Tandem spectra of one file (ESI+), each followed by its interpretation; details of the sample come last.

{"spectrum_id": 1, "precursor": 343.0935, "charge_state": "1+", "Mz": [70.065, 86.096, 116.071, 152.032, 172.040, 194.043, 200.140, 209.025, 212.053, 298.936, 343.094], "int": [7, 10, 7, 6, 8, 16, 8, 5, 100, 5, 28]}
C12H20N2NaO6S+; most likely C12H20N2O6S as [M+Na]+. No structure assigned. Class: Carboxylic acids and derivatives. Confidence 0.98. tR 169 s.
Chance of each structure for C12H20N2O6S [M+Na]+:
  CSCCC(NC(=O)CCC(NC(C)=O)C(=O)O)C(=O)O (in silico) (0.20)
  CSCCC(NC(=O)C(CCC(=O)O)NC(C)=O)C(=O)O (in silico) (0.03)
  none of these (0.77)
Peaks:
  343.094: C12H20N2NaO6S+ precursor
  212.053: C7H11NNaO5+ (loss of C5H9NOS)
  209.025: C8H10NaO3S+ (loss of C4H10N2O3)
  194.043: C7H9NNaO4+ (loss of C5H11NO2S)
  172.040: C5H11NNaO2S+ (loss of C7H9NO4)
  152.032: C5H7NNaO3+ (loss of C7H13NO3S)
  116.071: C5H10NO2+
  86.096: C5H12N+
  70.065: C4H8N+

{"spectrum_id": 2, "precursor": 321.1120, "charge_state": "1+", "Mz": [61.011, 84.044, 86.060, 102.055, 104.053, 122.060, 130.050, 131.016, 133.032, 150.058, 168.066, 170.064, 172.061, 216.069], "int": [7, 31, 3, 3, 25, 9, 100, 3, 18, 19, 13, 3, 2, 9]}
C12H21N2O6S+; most likely C12H20N2O6S as [M+H]+. No structure assigned. Class: Carboxylic acids and derivatives. Confidence 1.00. tR 161 s.
Chance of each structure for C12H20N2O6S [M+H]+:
  CSCCC(NC(=O)CCC(NC(C)=O)C(=O)O)C(=O)O (in silico) (0.22)
  none of these (0.78)
Peaks:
  216.069: C9H14NO3S+ (loss of C3H7NO3)
  168.066: C8H10NO3+ (loss of C4H11NO3S)
  150.058: C5H12NO2S+ (loss of C7H9NO4)
  133.032: C5H9O2S+ (loss of C7H12N2O4)
  130.050: C5H8NO3+ (loss of C7H13NO3S)
  122.060: C7H8NO+ (loss of C5H13NO5S)
  104.053: C4H10NS+
  84.044: C4H6NO+
  61.011: C2H5S+

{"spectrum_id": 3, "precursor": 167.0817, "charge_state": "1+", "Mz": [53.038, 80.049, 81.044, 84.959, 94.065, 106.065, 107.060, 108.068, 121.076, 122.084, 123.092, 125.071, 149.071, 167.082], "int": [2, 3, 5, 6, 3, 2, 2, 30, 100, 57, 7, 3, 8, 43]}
C8H11N2O2+; most likely C8H10N2O2 as [M+H]+. No structure assigned. Confidence 0.99. tR 169 s.
Peaks:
  167.082: C8H11N2O2+ precursor
  149.071: C8H9N2O+ (loss of H2O)
  123.092: C7H11N2+ (loss of CO2)
  122.084: C7H10N2+•
  121.076: C7H9N2+ (loss of CH2O2)
  108.068: C6H8N2+•
  81.044: C4H5N2+ (loss of C4H6O2)

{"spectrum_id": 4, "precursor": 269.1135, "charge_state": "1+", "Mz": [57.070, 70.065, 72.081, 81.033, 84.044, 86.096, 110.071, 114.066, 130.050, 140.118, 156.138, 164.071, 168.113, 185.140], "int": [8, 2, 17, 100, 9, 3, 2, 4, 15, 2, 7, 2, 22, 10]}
C12H17N2O5+; most likely C12H16N2O5 as [M+H]+. No structure assigned. Class: Carboxylic acids and derivatives. Confidence 1.00. tR 171 s.
Chance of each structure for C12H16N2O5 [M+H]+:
  CC(=O)NC(CCC(=O)NCc1ccco1)C(=O)O (in silico) (0.20)
  none of these (0.80)
Peaks:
  130.050: C5H8NO3+ (loss of C7H9NO2)
  84.044: C4H6NO+ (loss of C8H11NO4)
  81.033: C5H5O+ (loss of C7H12N2O4)
  72.081: C4H10N+ (loss of C8H7NO5)
  57.070: C4H9+

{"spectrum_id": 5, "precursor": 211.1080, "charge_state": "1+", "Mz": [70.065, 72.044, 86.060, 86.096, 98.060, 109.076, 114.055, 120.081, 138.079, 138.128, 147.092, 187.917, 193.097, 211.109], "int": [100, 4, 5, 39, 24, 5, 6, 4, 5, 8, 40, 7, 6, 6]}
Composition C10H15N2O3+; not identified further. Confidence 0.99. tR 168 s.
Peaks:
  211.109: C10H15N2O3+ precursor
  193.097: C10H13N2O2+ (loss of H2O)
  147.092: C9H11N2+ (loss of CH2O2 + H2O)
  120.081: C8H10N+ (loss of C2H5NO3)
  114.055: C5H8NO2+ (loss of C5H7NO)
  109.076: C6H9N2+ (loss of C4H6O3)
  98.060: C5H8NO+ (loss of C5H7NO2)
  86.096: C5H12N+ (loss of C5H3NO3)
  86.060: C4H8NO+ (loss of C6H7NO2)
  72.044: C3H6NO+ (loss of C7H9NO2)
  70.065: C4H8N+ (loss of C6H7NO3)

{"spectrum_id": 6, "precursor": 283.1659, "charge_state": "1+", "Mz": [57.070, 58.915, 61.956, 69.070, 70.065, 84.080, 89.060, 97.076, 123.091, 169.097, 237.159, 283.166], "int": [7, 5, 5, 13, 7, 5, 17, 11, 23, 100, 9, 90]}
Composition C14H23N2O4+; not identified further. Class: Carboxylic acids and derivatives. Confidence 0.99. tR 180 s.
Peaks:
  283.166: C14H23N2O4+ precursor
  237.159: C13H21N2O2+ (loss of CH2O2)
  169.097: C8H13N2O2+ (loss of C6H10O2)
  123.091: C7H11N2+ (loss of C7H12O4)
  97.076: C5H9N2+ (loss of C9H14O4)
  84.080: C5H10N+ (loss of C9H13NO4)
  70.065: C4H8N+
  69.070: C5H9+
  57.070: C4H9+

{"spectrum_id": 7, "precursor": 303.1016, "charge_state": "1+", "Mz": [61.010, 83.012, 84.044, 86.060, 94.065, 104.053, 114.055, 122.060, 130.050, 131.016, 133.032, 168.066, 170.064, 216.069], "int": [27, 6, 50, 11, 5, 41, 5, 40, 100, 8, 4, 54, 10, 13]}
Composition C12H19N2O5S+; not identified further. Class: Carboxylic acids and derivatives. Confidence 0.96. tR 162 s.
Peaks:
  216.069: C9H14NO3S+ (loss of C3H5NO2)
  170.064: C8H12NOS+ (loss of C4H7NO4)
  168.066: C8H10NO3+ (loss of C4H9NO2S)
  133.032: C5H9O2S+ (loss of C7H10N2O3)
  131.016: C5H7O2S+ (loss of C7H12N2O3)
  130.050: C5H8NO3+ (loss of C7H11NO2S)
  122.060: C7H8NO+ (loss of C5H11NO4S)
  114.055: C5H8NO2+ (loss of C7H11NO3S)
  104.053: C4H10NS+ (loss of C8H9NO5)
  94.065: C6H8N+
  86.060: C4H8NO+
  84.044: C4H6NO+
  83.012: C4H3O2+
  61.010: C2H5S+

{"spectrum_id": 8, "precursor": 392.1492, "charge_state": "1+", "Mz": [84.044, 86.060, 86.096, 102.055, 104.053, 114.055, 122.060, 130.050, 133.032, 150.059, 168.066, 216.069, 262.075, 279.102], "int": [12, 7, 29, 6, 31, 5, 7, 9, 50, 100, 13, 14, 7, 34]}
C15H26N3O7S+; most likely C15H25N3O7S as [M+H]+. No structure assigned. Class: Carboxylic acids and derivatives. Confidence 0.95. tR 172 s.
Chance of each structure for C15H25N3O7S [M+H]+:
  CSCCC(NC(=O)CCC(NC(=O)C(C)NC(C)=O)C(=O)O)C(=O)O (in silico) (0.16)
  none of these (0.84)
Peaks:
  279.102: C10H19N2O5S+ (loss of C5H7NO2)
  262.075: C10H16NO5S+ (loss of C5H10N2O2)
  216.069: C9H14NO3S+ (loss of C6H12N2O4)
  168.066: C8H10NO3+
  150.059: C5H12NO2S+
  133.032: C5H9O2S+
  130.050: C5H8NO3+
  122.060: C7H8NO+
  114.055: C5H8NO2+
  104.053: C4H10NS+
  102.055: C4H8NO2+
  86.096: C5H12N+
  86.060: C4H8NO+
  84.044: C4H6NO+

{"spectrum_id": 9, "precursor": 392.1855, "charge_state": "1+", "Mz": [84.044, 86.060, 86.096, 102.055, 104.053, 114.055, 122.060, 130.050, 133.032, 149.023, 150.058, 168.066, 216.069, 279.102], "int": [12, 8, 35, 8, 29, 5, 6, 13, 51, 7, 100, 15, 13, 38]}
C16H30N3O6S+; most likely C16H29N3O6S as [M+H]+. No structure assigned. Class: Carboxylic acids and derivatives. Confidence 1.00. tR 178 s.
Chance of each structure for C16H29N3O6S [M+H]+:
  CCC(C)C(N)C(=O)NC(CCC(=O)NC(CCSC)C(=O)O)C(=O)O (in silico) (0.08)
  CSCCC(NC(=O)CCC(NC(=O)C(N)CC(C)C)C(=O)O)C(=O)O (in silico) (0.06)
  none of these (0.86)
Peaks:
  279.102: C13H17N3O2S+•
  216.069: C9H14NO3S+ (loss of C7H16N2O3)
  168.066: C8H10NO3+
  150.058: C5H12NO2S+
  149.023: C8H5O3+
  133.032: C5H9O2S+
  130.050: C5H8NO3+
  122.060: C7H8NO+
  114.055: C5H8NO2+
  104.053: C4H10NS+
  102.055: C4H8NO2+
  86.096: C5H12N+
  86.060: C4H8NO+
  84.044: C4H6NO+

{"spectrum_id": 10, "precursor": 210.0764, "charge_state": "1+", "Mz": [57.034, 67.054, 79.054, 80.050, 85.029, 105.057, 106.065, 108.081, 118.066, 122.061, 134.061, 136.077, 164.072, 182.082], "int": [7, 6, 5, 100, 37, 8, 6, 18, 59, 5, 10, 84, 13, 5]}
Composition C10H12NO4+; not identified further. Confidence 0.99. tR 164 s.
Peaks:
  182.082: C9H12NO3+ (loss of CO)
  134.061: C8H8NO+ (loss of C2H4O3)
  122.061: C7H8NO+ (loss of C3H4O3)
  118.066: C8H8N+ (loss of C2H4O4)
  108.081: C7H10N+ (loss of C3H2O4)
  106.065: C7H8N+ (loss of C3H4O4)
  85.029: C4H5O2+ (loss of C6H7NO2)
  80.050: C5H6N+ (loss of C5H6O4)
  79.054: C6H7+ (loss of C4H5NO4)
  67.054: C5H7+ (loss of C5H5NO4)
  57.034: C3H5O+ (loss of C7H7NO3)

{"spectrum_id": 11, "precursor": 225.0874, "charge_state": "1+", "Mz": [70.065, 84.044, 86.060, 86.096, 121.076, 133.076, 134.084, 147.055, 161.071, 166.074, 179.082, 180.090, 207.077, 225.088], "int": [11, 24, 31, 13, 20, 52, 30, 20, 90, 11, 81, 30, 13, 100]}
C10H13N2O4+; most likely C10H12N2O4 as [M+H]+. No structure assigned. Confidence 0.90. tR 167 s.
Chance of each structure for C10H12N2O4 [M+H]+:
  3-[5-(2-carboxyethyl)pyrazin-2-yl]propanoic acid, O=C(O)CCc1cnc(CCC(=O)O)cn1 (0.41)
  none of these (0.59)
Peaks:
  225.088: C10H13N2O4+ precursor
  207.077: C10H11N2O3+ (loss of H2O)
  180.090: C9H12N2O2+•
  179.082: C9H11N2O2+ (loss of CH2O2)
  166.074: C8H10N2O2+•
  161.071: C9H9N2O+ (loss of CH2O2 + H2O)
  147.055: C8H7N2O+ (loss of C2H6O3)
  134.084: C8H10N2+•
  133.076: C8H9N2+ (loss of C2H4O4)
  121.076: C7H9N2+ (loss of C3H4O4)
  86.060: C4H8NO+ (loss of C6H5NO3)
  84.044: C4H6NO+ (loss of C6H7NO3)
  70.065: C4H8N+ (loss of C6H5NO4)

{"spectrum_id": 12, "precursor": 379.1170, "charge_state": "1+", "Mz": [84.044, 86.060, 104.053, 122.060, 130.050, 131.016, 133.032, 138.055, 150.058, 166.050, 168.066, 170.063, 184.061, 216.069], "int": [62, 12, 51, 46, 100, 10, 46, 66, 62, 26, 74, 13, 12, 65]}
C14H23N2O8S+; most likely C14H22N2O8S as [M+H]+. No structure assigned. Class: Carboxylic acids and derivatives. Confidence 0.99. tR 166 s.
Chance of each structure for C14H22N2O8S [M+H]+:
  CSCCC(NC(=O)CCC(NC(=O)CCC(=O)O)C(=O)O)C(=O)O (in silico) (0.21)
  none of these (0.79)
Peaks:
  216.069: C9H14NO3S+ (loss of C5H9NO5)
  184.061: C8H10NO4+ (loss of C6H13NO4S)
  170.063: C8H12NOS+
  168.066: C8H10NO3+
  166.050: C8H8NO3+
  150.058: C5H12NO2S+
  138.055: C7H8NO2+
  133.032: C5H9O2S+
  131.016: C5H7O2S+
  130.050: C5H8NO3+
  122.060: C7H8NO+
  104.053: C4H10NS+
  86.060: C4H8NO+
  84.044: C4H6NO+

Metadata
Organism: Amycolatopsis japonicum
Instrument: Orbitrap ID-X
Preparation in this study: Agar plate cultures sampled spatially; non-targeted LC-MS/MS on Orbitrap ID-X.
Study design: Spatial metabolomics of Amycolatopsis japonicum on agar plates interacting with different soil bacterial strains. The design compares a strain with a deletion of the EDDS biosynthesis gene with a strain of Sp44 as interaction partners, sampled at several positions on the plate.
Setting: agar plate
Genotype: EDDS gene deletion mutant
Project: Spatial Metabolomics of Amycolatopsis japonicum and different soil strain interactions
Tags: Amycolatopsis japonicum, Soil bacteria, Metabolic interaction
